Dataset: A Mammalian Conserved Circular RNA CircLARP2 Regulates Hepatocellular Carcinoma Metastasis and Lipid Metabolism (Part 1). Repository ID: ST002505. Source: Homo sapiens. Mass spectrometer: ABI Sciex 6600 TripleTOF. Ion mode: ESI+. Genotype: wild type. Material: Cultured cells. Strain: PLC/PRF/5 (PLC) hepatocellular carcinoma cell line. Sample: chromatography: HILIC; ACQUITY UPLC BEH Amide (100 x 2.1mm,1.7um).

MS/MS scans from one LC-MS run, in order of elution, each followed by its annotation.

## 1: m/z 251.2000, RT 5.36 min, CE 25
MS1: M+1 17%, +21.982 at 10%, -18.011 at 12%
79.055=48 "C6H7+"
80.948=48
81.070=87 "C6H9+"
93.070=66 "C7H9+"
95.049=46 "C6H7O+"
95.086=114 "C7H11+"
97.065=59 "C6H9O+"
99.081=53 "C6H11O+"
107.086=83 "C8H11+"
109.101=63 "C8H13+"
113.096=75 "C7H13O+"
119.086=74 "C9H11+"
121.101=107 "C9H13+"
123.117=45 "C9H15+"
127.112=76 "C8H15O+"
131.085=51 "C10H11+"
133.101=100 "C10H13+"
135.080=114 "C9H11O+"
135.117=54 "C10H15+"
141.127=52 "C9H17O+"
147.116=51 "C11H15+"
149.096=52 "C10H13O+"
149.132=53 "C11H17+"
159.117=49
191.179=52 "C14H23+ loss of C2H4O2"
215.179=194 "C16H23+ loss of 2 H2O"
233.189=249 "C16H25O+ loss of H2O"
251.200=1000 "C16H27O2+ precursor"
ID: The ion is C16H27O2+. Estimated probability 1.00.

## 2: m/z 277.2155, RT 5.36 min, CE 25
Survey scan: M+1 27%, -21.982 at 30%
81.070=60 "C6H9+"
83.086=34 "C6H11+"
90.977=95
93.070=60 "C7H9+"
95.086=58 "C7H11+"
107.085=57 "C8H11+"
109.064=41 "C7H9O+"
109.101=62 "C8H13+"
121.101=88 "C9H13+"
123.080=54 "C8H11O+"
123.117=35 "C9H15+"
133.101=50 "C10H13+"
135.116=108 "C10H15+"
137.059=93 "C8H9O2+"
147.002=35
147.116=42
149.095=35 "C10H13O+"
149.132=67 "C11H17+"
161.131=38
163.147=41
165.090=38 "C10H13O2+"
214.045=47
217.194=46
241.195=53 "C18H25+ loss of 2 H2O"
248.938=64
254.045=48
259.205=121 "C18H27O+ loss of H2O"
277.215=1000 "C18H29O2+ precursor"
ID: The ion is C18H29O2+. Estimated probability 1.00.

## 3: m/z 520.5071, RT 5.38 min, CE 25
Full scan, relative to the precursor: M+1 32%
80.948=46
81.070=56 "C6H9+"
82.945=49
83.086=74 "C6H11+"
89.060=89
90.977=184
95.086=59 "C7H11+"
97.101=81 "C7H13+"
121.101=62 "C9H13+"
133.086=114
135.117=57 "C10H15+"
252.268=94 "C17H34N+"
264.268=802 "C18H34N+"
280.262=361
282.279=101 "C18H36NO+"
299.061=101
300.059=55
304.896=60
348.361=83
362.194=215
363.198=317
384.853=83
418.257=168
419.261=384
474.319=47
475.323=445
502.498=1000 "C34H64NO+ loss of H2O"
520.510=792 "C34H66NO2+ precursor"
ID: Head-group and chain ions give ceramide: Cer 18:1;O2/16:0, C34H67NO3, [M+H-H2O]+.
